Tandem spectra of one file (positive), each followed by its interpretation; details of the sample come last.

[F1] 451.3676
MZ: 163.1230 | i: 100 | ann: C10H15N2+
MZ: 451.3689 | i: 18 | ann: precursor
MZ: 84.0809 | i: 16 | ann: C5H10N+
MZ: 106.0651 | i: 11 | ann: C7H8N+
MZ: 107.0855 | i: 10 | ann: C8H11+
MZ: 93.0700 | i: 9 | ann: C7H9+
MZ: 80.0496 | i: 7 | ann: C5H6N+
MZ: 95.0855 | i: 7 | ann: C7H11+
MZ: 81.0700 | i: 6 | ann: C6H9+
MZ: 109.1012 | i: 5 | ann: C8H13+
MZ: 121.1011 | i: 3
MZ: 132.0808 | i: 3
MZ: 120.0807 | i: 2
MZ: 135.1165 | i: 2
MZ: 105.0698 | i: 2
Result: The ion is C30H47N2O+. Confidence 0.93. It comes off at 3.5 min.

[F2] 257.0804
MZ: 257.0805 | i: 100 | ann: precursor
MZ: 137.0232 | i: 82 | ann: C7H5O3+ (loss of C8H8O)
MZ: 147.0439 | i: 44 | ann: C9H7O2+ (loss of C6H6O2)
MZ: 239.0698 | i: 9 | ann: C15H11O3+ (loss of H2O)
MZ: 211.0751 | i: 9 | ann: C14H11O2+ (loss of CH2O2)
MZ: 119.0490 | i: 5 | ann: C8H7O+ (loss of C7H6O3)
MZ: 242.0571 | i: 4
MZ: 117.0335 | i: 3 | ann: C8H5O+ (loss of C7H8O3)
MZ: 163.0386 | i: 3 | ann: C9H7O3+ (loss of C6H6O)
MZ: 123.0440 | i: 2 | ann: C7H7O2+ (loss of C8H6O2)
Result: [M+H]+ of isoliquiritigenin (C15H12O4); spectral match. O=C(C=Cc1ccc(O)cc1)c1ccc(O)cc1O Could also be Liquiritigenin (O=C1CC(c2ccc(O)cc2)Oc2cc(O)ccc21). It comes off at 2.9 min.

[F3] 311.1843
MZ: 209.1170 | i: 100 | ann: C12H17O3+ (loss of C5H10O2)
MZ: 237.1116 | i: 73 | ann: C13H17O4+ (loss of C4H10O)
MZ: 283.0594 | i: 12
MZ: 255.1230 | i: 7 | ann: C13H19O5+ (loss of C4H8)
MZ: 293.1733 | i: 6 | ann: C17H25O4+ (loss of H2O)
MZ: 153.0547 | i: 6 | ann: C8H9O3+ (loss of C9H18O2)
MZ: 107.0488 | i: 4 | ann: C7H7O+
MZ: 227.0893 | i: 4
MZ: 191.1053 | i: 3
MZ: 224.8275 | i: 3
MZ: 101.9583 | i: 3
Result: C17H27O5+; most likely C17H26O5 as [M+H]+. No structure assigned. Confidence 0.82. It comes off at 4.2 min.

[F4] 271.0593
MZ: 271.0596 | i: 100 | ann: precursor
MZ: 243.0648 | i: 90 | ann: C14H11O4+ (loss of CO)
MZ: 228.0414 | i: 20 | ann: C13H8O4+•
MZ: 256.0363 | i: 10 | ann: C14H8O5+•
Result: The ion is C15H11O5+. Confidence 0.99. It comes off at 3.1 min.

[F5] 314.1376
MZ: 177.0545 | i: 100 | ann: C10H9O3+ feruloyl acylium
MZ: 121.0647 | i: 39 | ann: C8H9O+ from *CCc1ccc(O)cc1
MZ: 145.0283 | i: 32 | ann: C9H5O2+ (loss of C9H15NO2)
MZ: 314.1376 | i: 21 | ann: precursor
MZ: 117.0333 | i: 4 | ann: C8H5O+ (loss of C10H15NO3)
MZ: 93.0698 | i: 3 | ann: C7H9+
Result: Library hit: feruloyltyramine; C18H19NO4; [M+H]+; COc1cc(C=CC(=O)NCCc2ccc(O)cc2)ccc1O. Belongs to Benzenoids > Phenols. It comes off at 2.9 min.

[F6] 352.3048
MZ: 89.0597 | i: 100
MZ: 335.2783 | i: 45 | ann: C18H39O5+ (loss of NH3)
MZ: 133.0858 | i: 39
MZ: 85.1012 | i: 27 | ann: C6H13+
MZ: 195.1230 | i: 24 | ann: C8H19O5+ (loss of C10H23N)
MZ: 177.1124 | i: 9
MZ: 107.0701 | i: 7 | ann: C4H11O3+
MZ: 151.0962 | i: 7 | ann: C6H15O4+
MZ: 229.2162 | i: 3
MZ: 90.9763 | i: 3
MZ: 83.0855 | i: 2
Result: C18H42NO5+; most likely C18H38O5 as [M+NH4]+. No structure assigned. Class: Organooxygen compounds. Confidence 0.99. It comes off at 5.1 min.
Structure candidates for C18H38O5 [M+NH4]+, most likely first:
- 2-[2-[2-(2-decoxyethoxy)ethoxy]ethoxy]ethanol, CCCCCCCCCCOCCOCCOCCOCCO 0.37
- 2-[2-[2-[2-(8-methylnonoxy)ethoxy]ethoxy]ethoxy]ethanol, CC(C)CCCCCCCOCCOCCOCCOCCO 0.05
- none of these 0.58

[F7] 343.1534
MZ: 151.0388 | i: 100 | ann: C8H7O3+ (loss of C12H16O2)
MZ: 301.1426 | i: 98 | ann: C18H21O4+ (loss of C2H2O)
MZ: 177.0910 | i: 37 | ann: C11H13O2+ (loss of C9H10O3)
MZ: 210.1210 | i: 7
MZ: 238.1172 | i: 6
MZ: 256.0964 | i: 4
MZ: 187.0675 | i: 4
MZ: 86.9270 | i: 4
MZ: 145.8316 | i: 3
Result: C20H23O5+; most likely C20H22O5 as [M+H]+. No structure assigned. Confidence 0.94. It comes off at 4.2 min.

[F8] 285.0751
MZ: 257.0443 | i: 100 | ann: C14H9O5+ (loss of C2H4)
MZ: 229.0495 | i: 97 | ann: C13H9O4+ (loss of C3H4O)
MZ: 285.0753 | i: 72 | ann: precursor
MZ: 257.0785 | i: 4
MZ: 256.0363 | i: 3
Result: C16H13O5+; most likely C16H12O5 as [M+H]+. No structure assigned. Confidence 0.71. It comes off at 3.5 min.

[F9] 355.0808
MZ: 355.0809 | i: 100 | ann: precursor
MZ: 327.0494 | i: 96 | ann: C17H11O7+ (loss of C2H4)
MZ: 312.0257 | i: 13
MZ: 323.0909 | i: 5
MZ: 326.0417 | i: 4
MZ: 284.0311 | i: 3
Result: C19H15O7+; most likely C19H14O7 as [M+H]+. No structure assigned. Confidence 0.76. It comes off at 3.0 min.

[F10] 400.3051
MZ: 271.1536 | i: 100 | ann: C14H23O5+ (loss of C8H19N)
MZ: 121.0647 | i: 67 | ann: C8H9O+
MZ: 89.0597 | i: 41
MZ: 165.0909 | i: 41 | ann: C10H13O2+
MZ: 133.0858 | i: 22
MZ: 133.0646 | i: 20 | ann: C9H9O+
MZ: 383.2816 | i: 13
MZ: 209.1172 | i: 9 | ann: C12H17O3+ (loss of C10H25NO2)
MZ: 147.0800 | i: 9 | ann: C10H11O+
MZ: 277.2160 | i: 8
MZ: 177.1122 | i: 7
MZ: 83.0493 | i: 4 | ann: C5H7O+
MZ: 119.0853 | i: 4 | ann: C9H11+
MZ: 233.1155 | i: 4
MZ: 233.1898 | i: 4
MZ: 93.0698 | i: 3
MZ: 183.1016 | i: 3
Result: The ion is C22H42NO5+. Class: Benzene and substituted derivatives. Confidence 1.00. It comes off at 5.3 min.

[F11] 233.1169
MZ: 191.0701 | i: 100 | ann: C11H11O3+ (loss of C3H6)
MZ: 137.0596 | i: 48 | ann: C8H9O2+ (loss of C6H8O)
MZ: 233.1170 | i: 33 | ann: precursor
MZ: 177.0545 | i: 29 | ann: C10H9O3+ (loss of C4H8)
MZ: 205.0859 | i: 15 | ann: C12H13O3+ (loss of C2H4)
MZ: 189.0905 | i: 11 | ann: C12H13O2+ (loss of C2H4O)
MZ: 191.1059 | i: 10 | ann: C12H15O2+ (loss of C2H2O)
MZ: 175.0754 | i: 10 | ann: C11H11O2+ (loss of C3H6O)
MZ: 163.0757 | i: 8 | ann: C10H11O2+ (loss of C4H6O)
MZ: 173.0960 | i: 6 | ann: C12H13O+ (loss of C2H4O2)
MZ: 133.0647 | i: 5 | ann: C9H9O+ (loss of C5H8O2)
MZ: 145.0647 | i: 5 | ann: C10H9O+ (loss of C4H8O2)
MZ: 149.0595 | i: 2
MZ: 187.1120 | i: 2
MZ: 215.1069 | i: 2
MZ: 205.1223 | i: 2
MZ: 176.0470 | i: 2
Result: The ion is C14H17O3+. Confidence 0.99. It comes off at 3.7 min.

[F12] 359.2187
MZ: 359.2192 | i: 100 | ann: precursor
MZ: 219.1355 | i: 40 | ann: C12H20NaO2+ (loss of C8H12O2)
MZ: 341.2087 | i: 21 | ann: C20H30NaO3+ (loss of H2O)
MZ: 297.2184 | i: 3 | ann: C19H30NaO+ (loss of CH2O3)
MZ: 302.0837 | i: 1
MZ: 165.0522 | i: 1
MZ: 121.1011 | i: 1
Result: C20H32NaO4+; most likely C20H32O4 as [M+Na]+. No structure assigned. Confidence 0.98. It comes off at 4.1 min.

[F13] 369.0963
MZ: 369.0965 | i: 100 | ann: precursor
MZ: 313.0335 | i: 70 | ann: C16H9O7+ (loss of C4H8)
MZ: 341.0653 | i: 51 | ann: C18H13O7+ (loss of C2H4)
MZ: 149.1069 | i: 3
MZ: 340.0575 | i: 3
MZ: 312.0255 | i: 2
Result: The ion is C20H17O7+. Confidence 0.97. It comes off at 3.3 min.

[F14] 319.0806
MZ: 319.0809 | i: 100 | ann: precursor
MZ: 291.0493 | i: 72 | ann: C14H11O7+ (loss of C2H4)
MZ: 276.0257 | i: 13 | ann: C13H8O7+•
MZ: 290.0410 | i: 8 | ann: C14H10O7+•
MZ: 273.0398 | i: 3 | ann: C14H9O6+ (loss of C2H6O)
MZ: 259.0235 | i: 2
Result: Formula only (level 4): C16H14O7, [M+H]+. It comes off at 3.4 min.

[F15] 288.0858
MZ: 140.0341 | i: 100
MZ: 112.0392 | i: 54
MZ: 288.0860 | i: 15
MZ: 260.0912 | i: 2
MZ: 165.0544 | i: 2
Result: Ion formula probably C15H14NO5+. This ion alone may not settle the call. Confidence 0.86. It comes off at 3.1 min.

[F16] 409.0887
MZ: 409.0891 | i: 100 | ann: precursor
MZ: 229.0102 | i: 32 | ann: C10H6NaO5+ (loss of C10H12O3)
MZ: 247.0218 | i: 3 | ann: C10H8NaO6+ (loss of C10H10O2)
MZ: 381.1099 | i: 3
MZ: 164.9781 | i: 3
MZ: 113.0926 | i: 3
MZ: 161.1309 | i: 2
MZ: 145.8365 | i: 2
Result: The ion is C20H18NaO8+. Class: Coumarinolignans. Confidence 0.93. It comes off at 3.1 min.
Structure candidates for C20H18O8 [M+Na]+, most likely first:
- Cleomiscosin A, COc1cc(C2Oc3c(OC)cc4ccc(=O)oc4c3OC2CO)ccc1O 0.28
- Cleomiscosin B, COc1cc(C2Oc3c(c(OC)cc4ccc(=O)oc34)OC2CO)ccc1O 0.08
- COc1cc(C2Oc3c(CO)cc4ccc(=O)oc4c3OC2CO)ccc1O 0.05
- COc1cc(C2Oc3c(c(CO)cc4ccc(=O)oc34)OC2CO)ccc1O 0.05
- COc1cc(O)cc(C2Oc3c(c(OC)cc4ccc(=O)oc34)OC2CO)c1 0.04
- none of these 0.50

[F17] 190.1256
MZ: 190.1257 | i: 100 | ann: precursor
MZ: 134.0632 | i: 30 | ann: C5H12NOS+ (loss of C4H8)
MZ: 78.0009 | i: 12 | ann: CH4NOS+ (loss of C8H16)
MZ: 86.0964 | i: 6 | ann: C5H12N+ (loss of C4H8OS)
MZ: 148.0788 | i: 3 | ann: C6H14NOS+ (loss of C3H6)
MZ: 116.0528 | i: 1
Result: C9H20NOS+; most likely C9H19NOS as [M+H]+. No structure assigned. Confidence 0.87. It comes off at 3.2 min.

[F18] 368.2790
MZ: 161.1323 | i: 100 | ann: C12H17+
MZ: 119.0855 | i: 76 | ann: C9H11+
MZ: 121.1011 | i: 75 | ann: C9H13+
MZ: 193.1219 | i: 45 | ann: C12H17O2+ (loss of C9H21NO2)
MZ: 319.2262 | i: 41 | ann: C20H31O3+ (loss of CH7NO)
MZ: 301.2154 | i: 40 | ann: C20H29O2+ (loss of CH9NO2)
MZ: 109.1010 | i: 35 | ann: C8H13+
MZ: 147.1167 | i: 35 | ann: C11H15+
MZ: 175.1118 | i: 31 | ann: C12H15O+ (loss of C9H23NO3)
MZ: 133.1012 | i: 29 | ann: C10H13+
MZ: 261.1854 | i: 28
MZ: 99.0440 | i: 28 | ann: C5H7O2+
MZ: 105.0700 | i: 20 | ann: C8H9+
MZ: 145.1012 | i: 20 | ann: C11H13+
MZ: 95.0855 | i: 18 | ann: C7H11+
MZ: 107.0855 | i: 16 | ann: C8H11+
MZ: 368.2794 | i: 16 | ann: precursor
MZ: 93.0698 | i: 15 | ann: C7H9+
MZ: 187.1481 | i: 15 | ann: C14H19+ (loss of C7H19NO4)
MZ: 81.0700 | i: 15 | ann: C6H9+
MZ: 179.1429 | i: 15 | ann: C12H19O+ (loss of C9H19NO3)
MZ: 199.1479 | i: 15 | ann: C15H19+ (loss of C6H19NO4)
Result: C21H38NO4+; most likely C21H34O4 as [M+NH4]+. No structure assigned. Confidence 0.96. It comes off at 4.1 min.

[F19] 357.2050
MZ: 133.0646 | i: 100 | ann: C9H9O+
MZ: 171.1167 | i: 22 | ann: C13H15+ (loss of C9H14O4)
MZ: 357.2033 | i: 16 | ann: precursor
MZ: 145.1010 | i: 8 | ann: C11H13+
MZ: 156.0931 | i: 8
MZ: 90.9766 | i: 4
MZ: 119.0855 | i: 4
MZ: 105.0697 | i: 3
MZ: 220.9344 | i: 3
MZ: 189.1275 | i: 3
Result: The ion is C22H29O4+. Class: Benzene and substituted derivatives. Confidence 0.98. It comes off at 4.6 min.

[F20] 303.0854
MZ: 303.0856 | i: 100 | ann: precursor
MZ: 275.0545 | i: 68 | ann: C14H11O6+ (loss of C2H4)
MZ: 257.0441 | i: 9 | ann: C14H9O5+ (loss of C2H6O)
MZ: 229.0489 | i: 8 | ann: C13H9O4+ (loss of C3H6O2)
MZ: 137.0231 | i: 5 | ann: C7H5O3+ (loss of C9H10O3)
MZ: 165.0179 | i: 5 | ann: C8H5O4+ (loss of C8H10O2)
MZ: 260.0305 | i: 4
MZ: 153.0181 | i: 4 | ann: C7H5O4+ (loss of C9H10O2)
MZ: 274.0465 | i: 4
MZ: 285.0382 | i: 3
MZ: 123.1168 | i: 3
MZ: 247.1438 | i: 3
MZ: 81.0699 | i: 3
MZ: 202.1068 | i: 3
MZ: 102.0911 | i: 2
Result: C16H15O6+; most likely C16H14O6 as [M+H]+. No structure assigned. Confidence 0.86. It comes off at 3.2 min.

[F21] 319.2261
MZ: 109.1011 | i: 100 | ann: C8H13+
MZ: 147.1167 | i: 93 | ann: C11H15+ (loss of C9H16O3)
MZ: 145.1011 | i: 83 | ann: C11H13+ (loss of C9H18O3)
MZ: 261.1845 | i: 80 | ann: C17H25O2+ (loss of C3H6O)
MZ: 99.0440 | i: 79
MZ: 133.1010 | i: 79 | ann: C10H13+ (loss of C10H18O3)
MZ: 175.1117 | i: 71 | ann: C12H15O+ (loss of C8H16O2)
MZ: 119.0854 | i: 62 | ann: C9H11+
MZ: 105.0698 | i: 60 | ann: C8H9+
MZ: 159.1167 | i: 60 | ann: C12H15+ (loss of C8H16O3)
MZ: 301.2154 | i: 56 | ann: C20H29O2+ (loss of H2O)
MZ: 193.1220 | i: 49 | ann: C12H17O2+ (loss of C8H14O)
MZ: 157.1012 | i: 45 | ann: C12H13+ (loss of C8H18O3)
MZ: 161.1324 | i: 45 | ann: C12H17+ (loss of C8H14O3)
MZ: 187.1479 | i: 41 | ann: C14H19+ (loss of C6H12O3)
MZ: 107.0854 | i: 40 | ann: C8H11+
MZ: 199.1478 | i: 37
MZ: 121.1009 | i: 33 | ann: C9H13+ (loss of C11H18O3)
MZ: 173.1325 | i: 32 | ann: C13H17+ (loss of C7H14O3)
MZ: 185.1325 | i: 30 | ann: C14H17+ (loss of C6H14O3)
MZ: 201.1273 | i: 30 | ann: C14H17O+ (loss of C6H14O2)
MZ: 81.0700 | i: 27 | ann: C6H9+
Result: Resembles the [M+H]+ spectrum of androstanedione (CC12CCC3C(CCC4CC(=O)CCC43C)C1CCC2=O, m/z 289.2162); the precursor differs by +CH2O. That gives C20H30O3 ([M+H]+). The link is tentative. May be an in-source fragment of F18. It comes off at 4.1 min.

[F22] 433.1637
MZ: 433.1642 | i: 100 | ann: precursor
MZ: 255.0648 | i: 23 | ann: C15H11O4+ (loss of C11H14O2)
MZ: 283.0595 | i: 11 | ann: C16H11O5+ (loss of C10H14O)
MZ: 119.0854 | i: 7 | ann: C9H11+
MZ: 391.1173 | i: 7 | ann: C23H19O6+ (loss of C3H6)
MZ: 120.0887 | i: 4
MZ: 135.0802 | i: 3 | ann: C9H11O+
MZ: 269.0803 | i: 2 | ann: C16H13O4+ (loss of C10H12O2)
MZ: 165.0908 | i: 2 | ann: C10H13O2+
MZ: 136.0836 | i: 2
MZ: 240.0780 | i: 1
MZ: 107.0854 | i: 1 | ann: C8H11+
MZ: 123.0440 | i: 1
MZ: 418.1422 | i: 1
MZ: 213.0912 | i: 1
Result: C26H25O6+; most likely C26H24O6 as [M+H]+. No structure assigned. Confidence 0.98. It comes off at 4.6 min.

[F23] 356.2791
MZ: 281.2106 | i: 100 | ann: C17H29O3+ (loss of C3H9NO)
MZ: 135.1167 | i: 22 | ann: C10H15+
MZ: 263.2002 | i: 22 | ann: C17H27O2+ (loss of C3H11NO2)
MZ: 95.0855 | i: 20 | ann: C7H11+
MZ: 187.1480 | i: 18 | ann: C14H19+ (loss of C6H19NO4)
MZ: 123.1168 | i: 17 | ann: C9H15+
MZ: 205.1586 | i: 16
MZ: 121.1011 | i: 14 | ann: C9H13+
MZ: 245.1905 | i: 13 | ann: C17H25O+ (loss of C3H13NO3)
MZ: 139.1116 | i: 12 | ann: C9H15O+
MZ: 119.0856 | i: 12 | ann: C9H11+
MZ: 147.1171 | i: 11 | ann: C11H15+
MZ: 223.1694 | i: 11 | ann: C14H23O2+ (loss of C6H15NO2)
MZ: 320.2944 | i: 10
MZ: 227.1791 | i: 9 | ann: C17H23+ (loss of C3H15NO4)
MZ: 163.1479 | i: 7 | ann: C12H19+ (loss of C8H19NO4)
MZ: 221.1900 | i: 7 | ann: C15H25O+ (loss of C5H13NO3)
MZ: 111.0802 | i: 7 | ann: C7H11O+
MZ: 151.1116 | i: 7 | ann: C10H15O+
MZ: 93.0697 | i: 7 | ann: C7H9+
MZ: 203.1787 | i: 7
MZ: 339.2528 | i: 7 | ann: C20H35O4+ (loss of NH3)
Result: C20H38NO4+; most likely C20H34O4 as [M+NH4]+. No structure assigned. Confidence 0.98. It comes off at 5.0 min.

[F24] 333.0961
MZ: 333.0966 | i: 100 | ann: precursor
MZ: 277.0338 | i: 44 | ann: C13H9O7+ (loss of C4H8)
MZ: 305.0650 | i: 43 | ann: C15H13O7+ (loss of C2H4)
MZ: 304.0571 | i: 8 | ann: C15H12O7+•
MZ: 276.0261 | i: 6 | ann: C13H8O7+•
MZ: 259.0228 | i: 3 | ann: C13H7O6+ (loss of C4H10O)
Result: Ion formula probably C17H17O7+. Confidence 0.53. It comes off at 3.7 min.

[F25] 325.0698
MZ: 325.0701 | i: 100 | ann: precursor
MZ: 297.0385 | i: 37 | ann: C16H9O6+ (loss of C2H4)
MZ: 269.0441 | i: 24 | ann: C15H9O5+ (loss of C3H4O)
MZ: 297.0748 | i: 15 | ann: C17H13O5+ (loss of CO)
MZ: 296.0307 | i: 10
MZ: 268.0635 | i: 3
MZ: 268.0363 | i: 2
MZ: 156.0110 | i: 1
MZ: 249.0538 | i: 1
MZ: 269.0745 | i: 1
Result: The ion is C18H13O6+. Confidence 0.98. It comes off at 3.2 min.

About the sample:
Source: Homo sapiens
Instrument: Q Exactive
Clinical group: no disease reported
Method: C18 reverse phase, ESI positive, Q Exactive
Extract: methanol-water (1:1)
Material: tooth powder
Title: phase2 1000 teeth
Tags: Teeth, Stains
